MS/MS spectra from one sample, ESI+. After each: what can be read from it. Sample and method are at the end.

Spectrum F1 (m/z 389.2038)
70.0657 18 C4H8N+
72.0811 17 C4H10N+
84.0447 70 C4H6NO+
84.0808 31 C5H10N+
86.0966 100 C5H12N+
102.0552 37 C4H8NO2+
129.0660 83 C5H9N2O2+
129.1024 8 C6H13N2O+
132.1019 24 C6H14NO2+
147.0766 17 C5H11N2O3+
159.0773 7 C6H11N2O3+
187.0716 7 C7H11N2O4+
195.0764 13 C9H11N2O3+
197.1286 25 C10H17N2O2+
212.1033 16 C9H14N3O3+
223.0717 7
240.0984 64 C10H14N3O4+
243.1343 19 C11H19N2O4+
Result: Likely formula C16H28N4O7 ([M+H]+, ion C16H29N4O7+). RT = 43 s.
Possible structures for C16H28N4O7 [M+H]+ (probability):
  Gln-Glu-Ile, CCC(C)C(NC(=O)C(CCC(=O)O)NC(=O)C(N)CCC(N)=O)C(=O)O: 0.06
  Glu-Gln-Ile, CCC(C)C(NC(=O)C(CCC(N)=O)NC(=O)C(N)CCC(=O)O)C(=O)O: 0.04
  other: 0.90

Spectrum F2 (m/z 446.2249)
66.8892 3
70.0654 7 C4H8N+
72.0812 52 C4H10N+
76.0061 3
86.0964 9 C5H12N+
88.0394 34 C3H6NO2+
185.0558 18 C7H9N2O4+
195.0395 8 C8H7N2O4+
202.0826 15 C7H12N3O4+
212.0674 15 C8H10N3O4+
213.0510 15 C8H9N2O5+
217.1553 6 C10H21N2O3+
230.0772 100 C8H12N3O5+
230.0983 5 C5H16N3O7+
231.0804 6
284.1240 5 C12H18N3O5+
329.1461 7 C13H21N4O6+
Result: Likely formula C18H31N5O8 ([M+H]+, ion C18H32N5O8+). Class: Polypeptides. RT = 52 s.
Possible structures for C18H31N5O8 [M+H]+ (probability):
  CC(C)C(NC(=O)C(NC(=O)C(CC(N)=O)NC(=O)C(N)CC(=O)O)C(C)C)C(=O)O (in silico): 0.18
  other: 0.82

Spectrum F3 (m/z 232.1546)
60.0813 10 C3H10N+
69.0703 5 C5H9+
71.0496 2
72.0810 3
74.0604 6 C3H8NO+
84.9600 3
85.0286 100 C4H5O2+
86.0966 92 C5H12N+
87.0998 8
114.0664 4
118.0864 1
132.1022 1
144.1023 3
173.0811 15 C8H13O4+
176.9387 2
186.1122 2
208.9553 2
232.1546 34 precursor
Result: [M+H]+ of CAR 4:0, C11H21NO4 (rule-based lipid annotation). RT = 41 s

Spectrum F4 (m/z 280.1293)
70.0657 11 C4H8N+
72.0811 28 C4H10N+
84.0809 78 C5H10N+
86.0966 43 C5H12N+
87.0555 20 C3H7N2O+
91.0546 9 C7H7+
120.0810 100 C8H10N+
129.1023 10
130.0865 25 C6H12NO2+
149.0238 8 C8H5O3+
166.0863 9 C9H12NO2+
175.0871 34 C10H11N2O+
177.1028 77 C10H13N2O+
178.1470 8
200.0711 50 C12H10NO2+
246.0771 24
251.1757 11
256.9085 7
Result: C13H17N3O4, [M+H]+: asparaginyl-phenylalanine or an isomer (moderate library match). NC(=O)CC(N)C(=O)NC(Cc1ccccc1)C(=O)O. RT = 46 s

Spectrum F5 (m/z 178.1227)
56.9653 3
58.0656 20 C3H8N+
88.0218 13
89.0600 3
90.9476 3
91.0543 14 C7H7+
102.9478 3
113.9639 9
119.0493 50 C8H7O+
120.0807 3 C8H10N+
129.9536 3
131.9740 19
132.9692 4
149.9852 10
154.9418 4
155.9749 17
172.9538 16
178.1227 100 precursor
Result: The ion is C11H16NO+. RT = 51 s.
Possible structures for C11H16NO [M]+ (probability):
  (2-formylphenyl)methyl-trimethylazanium, C[N+](C)(C)Cc1ccccc1C=O: 0.30
  (3-formylphenyl)methyl-trimethylazanium, C[N+](C)(C)Cc1cccc(C=O)c1: 0.27
  trimethyl(phenacyl)azanium, C[N+](C)(C)CC(=O)c1ccccc1: 0.10
  (4-formylphenyl)methyl-trimethylazanium, C[N+](C)(C)Cc1ccc(C=O)cc1: 0.08
  other: 0.25

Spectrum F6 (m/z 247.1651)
69.0704 2
70.0292 3
70.0657 8 C4H8N+
74.0606 4
84.0810 3
86.0966 100 C5H12N+
87.0560 3
87.0998 3
88.0395 3
116.0709 11 C5H10NO2+
132.1021 15 C6H14NO2+
134.0812 34 C5H12NO3+
155.1185 4
158.0600 3
166.0869 3
201.1042 4
201.1237 18 C9H17N2O3+
224.9278 6
Result: Likely formula C11H22N2O4 ([M+H]+, ion C11H23N2O4+). Class: Carboxylic acids and derivatives. RT = 49 s

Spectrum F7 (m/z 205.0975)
118.0652 9 C8H8N+
120.0810 2
128.9508 1
130.0654 2 C9H8N+
132.0810 5 C9H10N+
142.0651 1 C10H8N+
144.0811 15 C10H10N+
146.0603 83 C9H8NO+
147.0636 3
159.0919 9 C10H11N2+
160.0758 1 C10H10NO+
163.9404 2
170.0602 5 C11H8NO+
188.0709 100 C11H10NO2+
189.0743 5
205.0973 1 precursor
Result: Tryptophan, C11H12N2O2, [M+H]+, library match (level 2). SMILES O=C(O)C(N)Cc1c[nH]c2ccccc12 The spectrum does not separate it from O=C(O)CNCc1c[nH]c2ccccc12. Belongs to Indoles and derivatives. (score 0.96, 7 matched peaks). RT = 47 s

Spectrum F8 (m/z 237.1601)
72.0812 65 C4H10N+
84.0809 22 C5H10N+
86.0603 11 C4H8NO+
86.0968 27 C5H12N+
120.0810 15 C8H10N+
121.0652 8 C8H9O+
129.1023 14 C6H13N2O+
132.0479 19
148.1119 7 C10H14N+
149.0600 36 C9H9O2+
172.9429 19
175.1227 7 C11H15N2+
178.0871 7 C10H12NO2+
190.9518 25
195.9590 14
213.9690 7
220.1333 100 C13H18NO2+
237.1599 67 precursor
Result: Likely formula C13H20N2O2 ([M+H]+, ion C13H21N2O2+). RT = 43 s.
Possible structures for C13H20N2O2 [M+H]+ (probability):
  N-(4-aminobutyl)-3-(2-hydroxyphenyl)propanamide, NCCCCNC(=O)CCc1ccccc1O: 0.15
  N-(4-aminobutyl)-3-(4-hydroxyphenyl)propanimidic acid, NCCCCNC(=O)CCc1ccc(O)cc1: 0.15
  other: 0.70

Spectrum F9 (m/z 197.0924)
57.0452 8 C2H5N2+
70.0652 7 C4H8N+
84.0808 26 C5H10N+
87.0442 11 C4H7O2+
95.0600 7 C5H7N2+
114.9232 6
120.0807 21 C8H10N+
131.9749 7
134.0970 13
136.0760 100 C8H10NO+
137.0237 26 C7H5O3+
137.0598 45 C8H9O2+
151.0867 31 C8H11N2O+
154.0867 10 C8H12NO2+
174.9859 12
179.1192 7
180.0658 7 C9H10NO3+
197.0927 22 precursor
Result: The ion is C9H13N2O3+. RT = 53 s

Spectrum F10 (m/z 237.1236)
72.0812 15 C4H10N+
84.0812 5 C5H10N+
86.0966 5 C5H12N+
120.0810 93 C8H10N+
121.0845 4
142.0499 3
149.0600 11 C9H9O2+
166.0866 100 C9H12NO2+
167.0903 2
190.9529 2
191.1184 5 C11H15N2O+
192.0658 29 C10H10NO3+
192.1021 10 C11H14NO2+
195.9583 4
213.9228 6
213.9691 5
220.1337 26
237.1243 8 precursor
Result: The ion is C12H17N2O3+. Class: Carboxylic acids and derivatives. RT = 50 s.
Possible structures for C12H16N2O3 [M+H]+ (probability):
  Ala-phe, CC(N)C(=O)NC(Cc1ccccc1)C(=O)O: 0.29
  2-(ethylcarbamoylamino)-3-phenylpropanoic acid, CCNC(=O)NC(Cc1ccccc1)C(=O)O: 0.08
  beta-Ala-Phe, NCCC(=O)NC(Cc1ccccc1)C(=O)O: 0.03
  other: 0.60

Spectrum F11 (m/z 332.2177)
70.0655 7 C4H8N+
72.0811 27 C4H10N+
84.0447 5 C4H6NO+
84.0811 9 C5H10N+
86.0966 100 C5H12N+
87.1000 5
90.0551 2
102.0551 6 C4H8NO2+
114.0666 3
130.0862 3
149.0599 15 C9H9O2+
185.1650 38 C10H21N2O+
186.1234 3
199.1808 7 C11H23N2O+
201.1231 3
213.1600 14 C11H21N2O2+
215.1399 7 C10H19N2O3+
219.1353 2
Result: Likely formula C15H29N3O5 ([M+H]+, ion C15H30N3O5+). RT = 39 s

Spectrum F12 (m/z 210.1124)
57.9869 5
70.0654 8 C4H8N+
80.9480 7
84.9599 12
87.0442 25 C4H7O2+
110.0598 11 C6H8NO+
110.9726 5
120.0811 9 C8H10N+
124.0762 24 C7H10NO+
127.1280 5
148.1124 6 C10H14N+
151.0396 9 C8H7O3+
164.1073 7 C10H14NO+
175.1212 6
186.9668 12
192.0649 5
192.1017 30 C11H14NO2+
210.1120 100 precursor
Result: The ion is C11H16NO3+. RT = 51 s.
Possible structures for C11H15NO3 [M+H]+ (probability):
  4-(4-methoxyanilino)butanoic acid, COc1ccc(NCCCC(=O)O)cc1: 0.21
  4-(3-methoxyanilino)butanoic acid, COc1cccc(NCCCC(=O)O)c1: 0.03
  other: 0.76
